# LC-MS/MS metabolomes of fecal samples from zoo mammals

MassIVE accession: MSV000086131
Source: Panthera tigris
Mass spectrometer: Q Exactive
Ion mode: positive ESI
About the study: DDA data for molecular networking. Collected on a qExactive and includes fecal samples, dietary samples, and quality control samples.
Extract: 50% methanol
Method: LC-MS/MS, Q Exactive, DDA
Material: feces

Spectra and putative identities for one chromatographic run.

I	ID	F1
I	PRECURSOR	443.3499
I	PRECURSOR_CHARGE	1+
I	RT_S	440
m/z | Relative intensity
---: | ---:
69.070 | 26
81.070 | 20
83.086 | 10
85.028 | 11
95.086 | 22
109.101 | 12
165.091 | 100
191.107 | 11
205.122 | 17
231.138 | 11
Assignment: Composition C29H47O3+; not identified further. Class: Prenol lipids.
Fragment ions: 69.070 C5H9+ | 81.070 C6H9+ | 83.086 C6H11+ | 85.028 C4H5O2+ | 95.086 C7H11+ | 109.101 C8H13+ | 165.091 C10H13O2+ | 191.107 C12H15O2+ | 205.122 C13H17O2+ | 231.138 C15H19O2+

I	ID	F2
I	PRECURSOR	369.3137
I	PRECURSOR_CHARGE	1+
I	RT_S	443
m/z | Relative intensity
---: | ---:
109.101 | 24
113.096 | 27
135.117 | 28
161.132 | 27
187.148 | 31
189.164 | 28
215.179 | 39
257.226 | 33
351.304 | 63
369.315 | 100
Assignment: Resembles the [M+H-H2O]+ spectrum of 24-oxocholesterol (LMST01010133) (CC(C)C(=O)CCC(C)C1CCC2C3CC=C4CC(O)CCC4(C)C3CCC12C, m/z 383.3308); the precursor differs by -CH2. 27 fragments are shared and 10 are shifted. Ion formula C26H41O+. The scaffold is a hypothesis.
Fragment ions: 109.101 C8H13+ | 113.096 C7H13O+ | 135.117 C10H15+ | 161.132 C12H17+ | 187.148 C14H19+ | 189.164 C14H21+ | 215.179 C16H23+ | 257.226 C19H29+ | 351.304 C26H39+ | 369.315 C26H41O+ (precursor)

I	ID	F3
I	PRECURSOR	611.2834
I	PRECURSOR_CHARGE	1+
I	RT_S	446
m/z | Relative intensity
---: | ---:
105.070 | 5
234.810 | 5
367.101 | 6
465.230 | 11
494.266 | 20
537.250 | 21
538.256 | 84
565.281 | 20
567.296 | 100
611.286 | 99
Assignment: C35H39N4O6+; most likely C35H38N4O6 as [M+H]+. No structure assigned.
Chance of each structure for C35H38N4O6 [M+H]+: 0.13 CCC1c2cc3[nH]c4c(c3C)C(=O)C(C(=O)O)c4c3nc(cc4[nH]c(cc(n2)C1C)c(C(C)=O)c4C)C(C)C3CCC(=O)OC | 0.07 C=Cc1c(C)c2cc3nc(c(CC(=O)O)c4[nH]c(c(C)c5nc(cc1[nH]2)C(C)=C5CC)c(C)c4C(=O)O)C(CCC(=O)O)C3C | 0.05 C=Cc1c(C)c2cc3nc(c(CC(=O)OC)c4nc(cc5[nH]c(cc1[nH]2)c(C)c5CC)C(C)=C4C(=O)O)C(CCC(=O)O)C3C | 0.04 C=CC1=C(C)c2cc3nc(c(CC(=O)O)c4[nH]c(cc5[nH]c(cc1n2)c(C)c5CC)c(C)c4C(=O)O)C(CCC(=O)O)C3CC | 0.03 CCC1=C(C)C2=NC1=CC1=NC(=C(CC(=O)O)C3=NC(=CC4=NC(=C2)C(CC)=C4C)C(C)C3CCC(=O)OC)C(C(=O)O)=C1C (in silico) | 0.68 none of these
Fragment ions: 105.070 C8H9+ | 537.250 C32H33N4O4+ | 538.256 C32H34N4O4+• | 565.281 C34H37N4O4+ | 567.296 C34H39N4O4+ | 611.286 C35H39N4O6+ (precursor)

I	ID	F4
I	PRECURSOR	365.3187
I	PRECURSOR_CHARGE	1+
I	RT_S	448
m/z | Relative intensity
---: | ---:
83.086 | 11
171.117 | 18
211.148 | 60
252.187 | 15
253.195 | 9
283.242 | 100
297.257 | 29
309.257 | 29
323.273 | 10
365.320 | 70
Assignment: Tentative composition C27H41+.
Fragment ions: 83.086 C6H11+ | 171.117 C13H15+ | 211.148 C16H19+ | 252.187 C19H24+• | 253.195 C19H25+ | 283.242 C21H31+ | 297.257 C22H33+ | 309.257 C23H33+ | 323.273 C24H35+ | 365.320 C27H41+ (precursor)

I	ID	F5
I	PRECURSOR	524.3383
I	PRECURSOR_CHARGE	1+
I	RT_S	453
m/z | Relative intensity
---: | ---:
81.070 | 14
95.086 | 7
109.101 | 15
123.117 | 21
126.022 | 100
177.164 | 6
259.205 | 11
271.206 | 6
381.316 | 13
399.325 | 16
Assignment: C29H50NO5S+; most likely C29H49NO5S as [M+H]+. No structure assigned.
Chance of each structure for C29H49NO5S [M+H]+: 0.13 CC(CCCC(C)C1CCC2C3CCC4CC(=O)CCC4(C)C3CCC12C)C(=O)NCCS(=O)(=O)O (in silico) | 0.87 none of these
Fragment ions: 81.070 C6H9+ | 95.086 C7H11+ | 109.101 C8H13+ | 123.117 C9H15+ | 126.022 C2H8NO3S+ | 177.164 C13H21+ | 259.205 C18H27O+ | 271.206 C19H27O+ | 381.316 C27H41O+ | 399.325 C27H43O2+

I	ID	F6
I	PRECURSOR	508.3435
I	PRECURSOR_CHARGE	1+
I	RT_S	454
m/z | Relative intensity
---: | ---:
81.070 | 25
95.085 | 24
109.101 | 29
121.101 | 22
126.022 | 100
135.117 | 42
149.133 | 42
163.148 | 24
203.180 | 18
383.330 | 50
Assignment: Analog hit: Taurolithocholic acid | CC(CCC(=O)NCCS(=O)(=O)O)C1CCC2C3CCC4CC(O)CCC4(C)C3CCC12C | [M+H-H2O]+ | delta +42.0470 | +C3H6. (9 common, 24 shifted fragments) Ion formula C29H50NO4S+. The formula is firmer than the structure.
Fragment ions: 81.070 C6H9+ | 95.085 C7H11+ | 109.101 C8H13+ | 121.101 C9H13+ | 126.022 C2H8NO3S+ | 135.117 C10H15+ | 149.133 C11H17+ | 163.148 C12H19+ | 203.180 C15H23+ | 383.330 C27H43O+

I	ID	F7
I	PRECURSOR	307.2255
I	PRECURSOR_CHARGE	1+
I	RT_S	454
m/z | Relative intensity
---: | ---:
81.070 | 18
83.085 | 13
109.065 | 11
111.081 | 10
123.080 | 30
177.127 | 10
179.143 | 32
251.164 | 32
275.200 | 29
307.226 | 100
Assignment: Composition C19H31O3+; not identified further.
Fragment ions: 81.070 C6H9+ | 83.085 C6H11+ | 109.065 C7H9O+ | 111.081 C7H11O+ | 123.080 C8H11O+ | 177.127 C12H17O+ | 179.143 C12H19O+ | 251.164 C15H23O3+ | 275.200 C18H27O2+ | 307.226 C19H31O3+ (precursor)

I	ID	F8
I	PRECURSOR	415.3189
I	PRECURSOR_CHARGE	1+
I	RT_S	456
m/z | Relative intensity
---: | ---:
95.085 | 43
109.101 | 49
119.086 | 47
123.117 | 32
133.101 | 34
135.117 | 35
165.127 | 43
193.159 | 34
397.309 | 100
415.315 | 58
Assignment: No annotation.

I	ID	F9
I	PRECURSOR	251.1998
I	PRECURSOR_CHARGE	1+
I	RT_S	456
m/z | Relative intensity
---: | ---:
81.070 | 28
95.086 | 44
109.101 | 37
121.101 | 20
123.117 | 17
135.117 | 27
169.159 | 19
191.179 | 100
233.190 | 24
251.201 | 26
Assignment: [M+H]+ of Sclareolide (C16H26O2); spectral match. C1(C)(C)CCCC2(C)C1CCC1(C)OC(=O)CC12.
Fragment ions: 81.070 C6H9+ | 95.086 C7H11+ | 109.101 C8H13+ | 121.101 C9H13+ | 123.117 C9H15+ | 135.117 C10H15+ | 191.179 C14H23+ | 233.190 C16H25O+ | 251.201 C16H27O2+ (precursor)

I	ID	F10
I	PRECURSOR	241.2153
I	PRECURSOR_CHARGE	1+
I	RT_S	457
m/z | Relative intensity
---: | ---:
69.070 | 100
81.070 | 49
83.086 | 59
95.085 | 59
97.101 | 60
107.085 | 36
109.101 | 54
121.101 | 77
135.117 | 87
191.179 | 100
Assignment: C15H29O2+; most likely C15H28O2 as [M+H]+. No structure assigned. Class: Fatty Acyls.
Fragment ions: 69.070 C5H9+ | 81.070 C6H9+ | 83.086 C6H11+ | 95.085 C7H11+ | 97.101 C7H13+ | 107.085 C8H11+ | 109.101 C8H13+ | 121.101 C9H13+ | 191.179 C14H23+

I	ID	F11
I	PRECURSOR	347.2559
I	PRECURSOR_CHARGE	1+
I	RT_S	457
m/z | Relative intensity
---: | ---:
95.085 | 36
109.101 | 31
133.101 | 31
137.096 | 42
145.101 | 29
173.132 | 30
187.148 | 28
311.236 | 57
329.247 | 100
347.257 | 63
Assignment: Composition C22H35O3+; not identified further.
Fragment ions: 95.085 C7H11+ | 109.101 C8H13+ | 133.101 C10H13+ | 137.096 C9H13O+ | 145.101 C11H13+ | 173.132 C13H17+ | 187.148 C14H19+ | 311.236 C22H31O+ | 329.247 C22H33O2+ | 347.257 C22H35O3+ (precursor)

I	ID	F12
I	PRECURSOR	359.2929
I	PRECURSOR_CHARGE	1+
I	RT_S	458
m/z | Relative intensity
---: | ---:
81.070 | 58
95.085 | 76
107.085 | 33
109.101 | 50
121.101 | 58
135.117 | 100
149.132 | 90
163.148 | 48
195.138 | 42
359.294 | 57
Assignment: Composition C24H39O2+; not identified further. Class: Steroids and steroid derivatives.
Fragment ions: 81.070 C6H9+ | 95.085 C7H11+ | 107.085 C8H11+ | 109.101 C8H13+ | 121.101 C9H13+ | 135.117 C10H15+ | 149.132 C11H17+ | 163.148 C12H19+ | 195.138 C12H19O2+ | 359.294 C24H39O2+ (precursor)
